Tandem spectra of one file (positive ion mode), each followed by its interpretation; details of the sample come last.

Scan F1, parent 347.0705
334.056 25
333.056 175
332.053 999
331.045 722 C16H11O8+ (CH4 lost)
318.032 45
317.030 268 C15H9O8+ (C2H6 lost)
315.048 179
314.042 684
313.035 42 C16H9O7+ (CH6O lost)
302.044 36
298.042 43
297.040 337 C16H9O6+ (CH6O2 lost)
290.038 45
289.034 279 C14H9O7+ (C3H6O lost)
287.059 28
286.046 97
269.045 33
169.013 35
Call: Axillarin, COc1c(O)cc2oc(-c3ccc(O)c(O)c3)c(OC)c(=O)c2c1O or a close isomer (C17H14O8, [M+H]+). Class: Flavonoids. RT 8.7 min.
Chance of each structure for C17H14O8 [M+H]+: 28% Axillarin, COc1c(O)cc2oc(-c3ccc(O)c(O)c3)c(OC)c(=O)c2c1O; 72% none of these

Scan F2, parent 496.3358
496.339 464 C24H51NO7P+ precursor
478.327 57 C24H49NO6P+ (H2O lost)
314.285 22
313.270 40 C19H37O3+ (C5H14NO4P lost)
258.113 20
185.078 63
184.073 999 C5H15NO4P+
105.110 49
104.107 865 C5H14NO+
86.097 80 C5H12N+
Call: Composition C24H51NO7P+; not identified further. Class: Glycerophospholipids. RT 16.2 min.

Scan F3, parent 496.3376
496.341 483 C24H51NO7P+ precursor
478.327 69 C24H49NO6P+ (H2O lost)
313.270 28
258.108 35
185.081 21
184.073 999 C5H15NO4P+
125.000 22
105.112 39
104.107 776 C5H14NO+
86.097 41 C5H12N+
Call: Composition C24H51NO7P+; not identified further. Class: Glycerophospholipids. RT 16.2 min.

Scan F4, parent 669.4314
335.221 21
318.214 145
317.211 579 C20H29O3+
300.206 215
299.201 999 C20H27O2+
281.190 26
272.207 85
271.205 466 C19H27O+
259.170 81 C17H23O2+
254.200 38
253.195 242 C19H25+
243.213 22
241.159 37
213.160 72
145.102 34
143.083 28
109.100 37
81.069 23
Call: Composition C40H61O8+; not identified further. RT 13.3 min.

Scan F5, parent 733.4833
350.247 101
349.238 595 C21H33O4+
333.229 20
332.230 217
331.226 999 C21H31O3+
304.236 76
303.231 369 C20H31O2+
300.202 21
299.201 56 C20H27O2+
272.206 23
271.206 99 C19H27O+
157.120 24
Call: Composition C42H69O10+; not identified further. Class: Steroids and steroid derivatives. RT 15.1 min.

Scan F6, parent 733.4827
367.254 33
350.239 150
349.237 580 C21H33O4+
333.233 25
332.230 210
331.227 999 C21H31O3+
304.236 92
303.231 396 C20H31O2+
299.204 59 C20H27O2+
272.210 22
271.208 89 C19H27O+
Call: Composition C42H69O10+; not identified further. Class: Steroids and steroid derivatives. RT 15.1 min.

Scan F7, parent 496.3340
496.341 344 C24H51NO7P+ precursor
478.317 89
313.278 33
233.169 35
185.073 47
184.073 999 C5H15NO4P+
147.068 28
125.004 53
105.107 50
104.109 644
86.097 40
Call: Composition C24H51NO7P+; not identified further. Class: Glycerophospholipids. RT 16.1 min.

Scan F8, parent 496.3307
479.327 43
478.328 84 C24H49NO6P+ (H2O lost)
184.073 999 C5H15NO4P+
147.039 33
105.106 31
104.107 665 C5H14NO+
86.094 54
Call: Composition C24H51NO7P+; not identified further. Class: Glycerophospholipids. RT 16.1 min.

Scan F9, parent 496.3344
496.338 573 C24H51NO7P+ precursor
479.339 23
478.333 44 C24H49NO6P+ (H2O lost)
313.276 70
258.112 27
185.076 87
184.073 999 C5H15NO4P+
166.069 21
124.998 22
105.113 52
104.107 751 C5H14NO+
86.096 67 C5H12N+
Call: Composition C24H51NO7P+; not identified further. Class: Glycerophospholipids. RT 16.1 min.

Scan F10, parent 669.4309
335.221 31
318.215 144
317.212 570 C20H29O3+
300.205 231
299.200 999 C20H27O2+
272.208 73
271.205 422 C19H27O+
260.167 20
259.169 77 C17H23O2+
254.200 37
253.196 181 C19H25+
243.213 24
241.158 40 C17H21O+
213.161 117 C16H21+
145.100 31
109.101 35
81.070 28
Call: Composition C40H61O8+; not identified further. RT 13.3 min.

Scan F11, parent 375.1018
333.092 57
316.087 36
315.086 198 C17H15O6+ (C2H4O2 lost)
288.097 113
287.093 631 C16H15O5+ (C3H4O3 lost)
272.068 93
260.099 107
259.097 665 C15H15O4+ (C4H4O4 lost)
256.072 139
255.067 457 C15H11O4+ (C4H8O4 lost)
239.059 34
198.048 91
197.044 999 C9H9O5+ (C10H10O3 lost)
194.053 32
193.051 247 C10H9O4+ (C9H10O4 lost)
182.022 55
167.034 172 C8H7O4+
107.049 166 C7H7O+
Call: C19H19O8+; most likely C19H18O8 as [M+H]+. No structure assigned. Class: Flavonoids. RT 11.2 min.

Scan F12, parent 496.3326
478.331 72 C24H49NO6P+ (H2O lost)
313.270 28
258.106 22
185.076 82
184.073 999
105.110 57
104.107 908 C5H14NO+
86.096 92 C5H12N+
Call: Composition C24H51NO7P+; not identified further. Class: Glycerophospholipids. RT 16.2 min.

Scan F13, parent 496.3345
496.339 426 C24H51NO7P+ precursor
478.318 71
313.273 42 C19H37O3+ (C5H14NO4P lost)
258.105 44
185.078 52
184.073 999 C5H15NO4P+
105.110 39
104.107 781 C5H14NO+
86.097 55 C5H12N+
Call: Composition C24H51NO7P+; not identified further. Class: Glycerophospholipids. RT 16.2 min.

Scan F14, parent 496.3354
496.339 475 C24H51NO7P+ precursor
479.335 30
478.325 64 C24H49NO6P+ (H2O lost)
313.282 22
258.112 54
185.076 62
184.073 999 C5H15NO4P+
125.004 41
105.109 48
104.107 645 C5H14NO+
86.095 39
Call: Composition C24H51NO7P+; not identified further. Class: Glycerophospholipids. RT 16.2 min.

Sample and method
Source: Eremophila viscida
Mass spectrometer: micrOTOF-Q II
Phylogenetic clade: h
Material: leaf extract
Setting: eremean
Title: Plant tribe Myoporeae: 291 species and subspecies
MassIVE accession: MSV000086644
